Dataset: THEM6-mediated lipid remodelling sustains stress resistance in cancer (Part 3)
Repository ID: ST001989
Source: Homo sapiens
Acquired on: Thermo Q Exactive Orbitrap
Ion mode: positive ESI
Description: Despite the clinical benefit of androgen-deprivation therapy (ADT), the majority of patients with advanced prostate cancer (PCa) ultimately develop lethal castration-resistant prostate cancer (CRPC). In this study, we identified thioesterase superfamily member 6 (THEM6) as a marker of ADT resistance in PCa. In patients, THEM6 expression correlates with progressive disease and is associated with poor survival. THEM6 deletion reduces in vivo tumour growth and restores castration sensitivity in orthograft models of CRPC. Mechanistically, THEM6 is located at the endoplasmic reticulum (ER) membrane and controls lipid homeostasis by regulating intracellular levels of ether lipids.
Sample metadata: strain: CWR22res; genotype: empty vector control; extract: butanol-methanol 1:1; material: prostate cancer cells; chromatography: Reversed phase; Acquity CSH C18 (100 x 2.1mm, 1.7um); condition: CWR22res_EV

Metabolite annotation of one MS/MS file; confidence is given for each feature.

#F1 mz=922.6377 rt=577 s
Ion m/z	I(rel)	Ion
645.5797	100	C42H77O4+
645.4807	10	C36H70O7P+
640.3185	8
458.6633	8
682.6765	7
144.1393	7
215.7724	7
409.0706	7
396.8672	7
68.9554	6
Annotation: Fragments are those of a phosphatidylinositol. Mass fits PI 39:2, C48H89O13P, as [M+NH4]+.

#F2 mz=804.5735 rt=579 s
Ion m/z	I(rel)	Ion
619.5626	100	C40H75O4+
184.0724	54
746.5981	15
240.8779	5
360.1375	5
97.1009	5	C7H13+
228.1589	5	C12H22NO3+
129.9114	4
Annotation: Level 3: PS 37:1 | C43H82NO10P | [M+H]+.

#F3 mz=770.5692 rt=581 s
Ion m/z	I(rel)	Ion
184.0728	100	C5H15NO4P+
629.5459	3
86.0962	1
Annotation: Tentative composition C43H81NO8P+.

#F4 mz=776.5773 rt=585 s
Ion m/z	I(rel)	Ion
184.0727	100	C5H15NO4P+
591.5698	77	C39H75O3+
385.2712	38
185.0758	27
186.0776	23
71.0853	20	C5H11+
57.0700	15	C4H9+
85.1009	14	C6H13+
352.2835	7	C21H38NO3+
313.2707	7
339.2878	6	C21H39O3+
392.2935	6	C27H38NO+
579.5247	6
57.0336	5	C3H5O+
340.2917	5
296.9856	5
322.8787	5
183.1189	4
Annotation: C42H83NO9P+; most likely C42H82NO9P as [M+H]+. No structure assigned. Likely class: Glycerophospholipids. (p = 0.97)

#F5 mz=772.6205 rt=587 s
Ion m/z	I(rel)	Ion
184.0728	100	C5H15NO4P+
772.6179	6	precursor
86.0960	1
Annotation: C44H87NO7P+; most likely C44H86NO7P as [M+H]+. No structure assigned. Likely class: Glycerophospholipids. (p = 0.94)

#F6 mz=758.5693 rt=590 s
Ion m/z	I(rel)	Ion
184.0728	100	C5H15NO4P+
617.5477	7	C40H73O4+
Annotation: Ion formula C42H81NO8P+; adduct and structure open. Likely class: Glycerophospholipids. (p = 1.00)

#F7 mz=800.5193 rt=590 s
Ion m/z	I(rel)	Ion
184.0727	100	C5H15NO4P+
339.2881	18	C21H39O3+
364.2590	4	C18H39NO4P+
603.5294	2
184.0486	1
597.0359	1
86.0956	1
313.2730	1
202.8862	1
236.2160	1
247.2428	1
Annotation: phosphatidylcholine; PC 38:9; C46H74NO8P; [M+H]+. Only the total of carbons and double bonds is known.

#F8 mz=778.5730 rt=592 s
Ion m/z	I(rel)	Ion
387.2881	100	C25H39O3+
392.2907	21	C20H43NO4P+
184.0733	8	C5H15NO4P+
95.0853	8	C7H11+
307.2972	6	C21H39O+
93.0696	6	C7H9+
637.5485	6
67.0543	5	C5H7+
121.1009	5	C9H13+
109.1008	5	C8H13+
81.0698	5	C6H9+
361.2716	4
418.3055	4
131.0849	3
107.0853	3
133.1006	3
135.1162	3
83.0853	3
Annotation: Ion formula C45H81NO7P+; adduct and structure open. Likely class: Glycerophospholipids. (p = 1.00)

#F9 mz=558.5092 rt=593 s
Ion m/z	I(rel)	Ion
523.4709	100	C33H63O4+ (loss of H2O + NH3)
313.2727	78	C19H37O3+
285.2410	71	C17H33O3+
109.1013	7	C8H13+
302.8716	7
57.0700	7	C4H9+
396.3101	6
511.1639	6
85.1012	6	C6H13+
87.0886	5
Annotation: [M+NH4]+ of DG 14:0_16:0, C33H64O5 (rule-based lipid annotation). Branching and the place of the chain on the backbone are not determined.

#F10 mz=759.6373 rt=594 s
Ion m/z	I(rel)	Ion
184.0728	100	C5H15NO4P+
618.5528	4
185.0760	2
86.0960	1
Annotation: [M+H]+ of SM 38:1;O2, C43H87N2O6P. (p = 1.00)

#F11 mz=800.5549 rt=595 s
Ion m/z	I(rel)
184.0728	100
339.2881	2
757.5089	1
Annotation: Ion formula C45H80NNaO7P+; adduct and structure open. Likely class: Glycerophospholipids. Another ion of the same compound would help confirm this. (p = 0.97)

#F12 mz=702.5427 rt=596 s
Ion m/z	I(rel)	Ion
339.2881	100	C21H39O3+
311.2573	32	C19H35O3+
364.2601	25	C18H39NO4P+
561.5221	8	C37H69O3+
279.2675	8	C19H35O+
95.0853	7	C7H11+
81.0698	6	C6H9+
339.2486	6
97.1010	5	C7H13+
392.2922	4	C20H43NO4P+
83.0851	4	C6H11+
121.1013	4
97.0649	3
265.2512	3
313.2707	3
247.2399	3
646.5559	3
653.9142	3
Annotation: C39H77NO7P+; most likely C39H76NO7P as [M+H]+. No structure assigned. Likely class: Glycerophospholipids. (p = 0.96)

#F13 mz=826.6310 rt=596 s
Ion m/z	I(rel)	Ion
184.0728	100	C5H15NO4P+
339.2872	17	C21H39O3+
496.1080	7
373.3476	6
171.9946	5
390.2752	5	C20H41NO4P+
246.7894	5
354.7008	5
153.0697	5	C12H9+
228.1068	5
224.8549	4
Annotation: Ion formula C47H89NO8P+; adduct and structure open. Likely class: Glycerophospholipids. (p = 0.98)

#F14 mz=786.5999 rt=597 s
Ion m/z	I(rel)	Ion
184.0727	100	C5H15NO4P+
185.0765	8
786.5912	3	precursor
86.0961	2
146.9803	2
727.4989	2
536.4204	1
502.7858	1
516.5369	1
102.8626	1
102.8557	1
387.6660	1
242.9163	1
Annotation: Ion formula C44H85NO8P+; adduct and structure open. Likely class: Glycerophospholipids. (p = 1.00)

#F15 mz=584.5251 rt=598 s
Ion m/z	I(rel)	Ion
339.2880	100	C21H39O3+
285.2413	96	C17H33O3+
549.4861	90	C35H65O4+ (loss of H2O + NH3)
313.2740	21	C19H37O3+
311.2575	15	C19H35O3+
95.0852	10	C7H11+
434.6968	9
124.8364	8
94.1168	8
64.9968	7
88.9541	7
Annotation: Fragments are those of a diacylglycerol. Mass fits DG 14:0_18:1, C35H66O5, as [M+NH4]+.

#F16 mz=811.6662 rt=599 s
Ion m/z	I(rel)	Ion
184.0728	100	C5H15NO4P+
146.9813	12
628.5344	11
752.5261	9
86.0959	5	C5H12N+
606.5480	3
104.1062	1
627.5270	1
Annotation: [M+H]+ of SM 42:3;O2, C47H91N2O6P. (p = 0.99)

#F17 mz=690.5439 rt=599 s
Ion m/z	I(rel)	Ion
327.2886	100	C20H39O3+
364.2602	23	C18H39NO4P+
110.9588	8
279.2657	8
87.0578	8
92.1218	7
125.8834	7
110.1168	7
109.1015	7	C8H13+
Annotation: C38H77NO7P+; most likely C38H76NO7P as [M+H]+. No structure assigned. Likely class: Glycerophospholipids. (p = 0.96)

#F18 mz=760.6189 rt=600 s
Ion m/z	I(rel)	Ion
184.0728	100	C5H15NO4P+
760.6157	5	precursor
185.0760	4
Annotation: [M+H]+ of PC O-35:1, C43H86NO7P. (p = 0.93)

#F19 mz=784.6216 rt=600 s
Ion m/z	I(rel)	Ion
184.0728	100	C5H15NO4P+
146.9816	6
86.0963	3
Annotation: C45H87NO7P+; most likely C45H86NO7P as [M+H]+. No structure assigned. Likely class: Glycerophospholipids. (p = 0.93)

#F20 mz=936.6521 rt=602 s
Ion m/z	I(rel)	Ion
659.5950	100	C43H79O4+
123.1161	2
81.0694	1
280.8206	1
95.0849	1
267.2671	1
85.1005	1
109.1005	1
Annotation: PI 40:2, C49H91O13P, [M+NH4]+; phosphatidylinositol by its class-specific fragments.

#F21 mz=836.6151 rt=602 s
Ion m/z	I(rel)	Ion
653.5435	100
836.6029	96
184.0729	71	C5H15NO4P+
146.9810	70
777.5361	60	C45H78O8P+ (loss of C3H9N)
475.2746	26
138.0281	26
418.2451	24
322.6923	24
127.0779	23
246.8088	22
120.0436	21	C7H6NO+
392.4587	21
172.8964	20
119.0111	20
Annotation: C48H87NO8P+; most likely C48H86NO8P as [M+H]+. No structure assigned. Likely class: Glycerophospholipids. (p = 1.00)

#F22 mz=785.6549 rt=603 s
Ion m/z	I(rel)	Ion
184.0728	100	C5H15NO4P+
185.0758	1
Annotation: [M+H]+ of SM 40:2;O2, C45H89N2O6P. (p = 0.92)

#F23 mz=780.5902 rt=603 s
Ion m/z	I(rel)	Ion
639.5698	100	C43H75O3+
71.0855	33	C5H11+
57.0701	30	C4H9+
85.1009	28	C6H13+
57.0337	17	C3H5O+
639.4733	11	C37H68O6P+
71.0633	10
295.1720	8
453.8787	7
74.1090	6
Annotation: Ion formula C45H83NO7P+; adduct and structure open. Likely class: Glycerophospholipids. (p = 0.99)

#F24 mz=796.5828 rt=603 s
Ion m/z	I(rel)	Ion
184.0728	100	C5H15NO4P+
655.5628	38	C43H75O4+
788.6058	6
601.2357	2
457.2019	2
411.4797	2
597.7229	1
356.9436	1
95.0854	1
115.9762	1
119.9379	1
Annotation: Ion formula C45H83NO8P+; adduct and structure open. Likely class: Glycerophospholipids. (p = 0.99)

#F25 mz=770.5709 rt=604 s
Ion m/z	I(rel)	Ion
629.5485	100	C41H73O4+
341.3038	40	C21H41O3+
184.0728	8	C5H15NO4P+
205.1949	5	C15H25+
95.0854	4	C7H11+
69.9503	4
81.0696	3
93.0697	3
85.1008	3
267.2672	3
271.2424	3
57.0701	2
332.2929	2
121.1010	2
71.0854	2
107.0855	2
83.0854	2
123.1168	2
Annotation: Ion formula C43H81NO8P+; adduct and structure open. Likely class: Glycerophospholipids. (p = 1.00)

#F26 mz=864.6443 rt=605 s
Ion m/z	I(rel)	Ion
184.0727	100	C5H15NO4P+
594.5214	8
850.8343	7
689.0364	7
451.3924	7	C32H51O+
608.1580	6
122.0367	6
98.9428	6
Annotation: Lipid: PC 42:5 (C50H90NO8P, [M+H]+).

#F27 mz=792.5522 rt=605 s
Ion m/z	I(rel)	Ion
184.0730	100
186.0770	38
185.0762	38
651.5286	21	C41H72NaO4+
164.0078	16	C2H8NNaO4P+
525.5343	8
72.9381	6
749.5055	6	C41H75NaO8P+ (loss of C2H5N)
309.6793	5
280.7205	5
78.9791	5	C2NaO2+
83.1157	5
56.0556	4
Annotation: Ion formula C43H80NNaO8P+; adduct and structure open. Likely class: Glycerophospholipids. Another ion of the same compound would help confirm this. (p = 0.97)

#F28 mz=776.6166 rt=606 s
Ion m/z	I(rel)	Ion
184.0728	100	C5H15NO4P+
776.6121	7	precursor
86.0960	1
Annotation: [M+H]+ of PC 35:0, C43H86NO8P. (p = 1.00)

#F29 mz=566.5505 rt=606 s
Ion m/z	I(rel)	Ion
264.2675	100	C18H34N+
548.5397	20	C36H70NO2+ (loss of H2O)
282.2778	13	C18H36NO+
252.2682	10	C17H34N+
530.5251	5	C36H68NO+ (loss of 2 H2O)
194.9789	3
533.2565	3
138.0879	3
124.8632	3
53.0228	2
Annotation: ceramide; Cer 18:1;O2/18:0; C36H71NO3; [M+H]+.
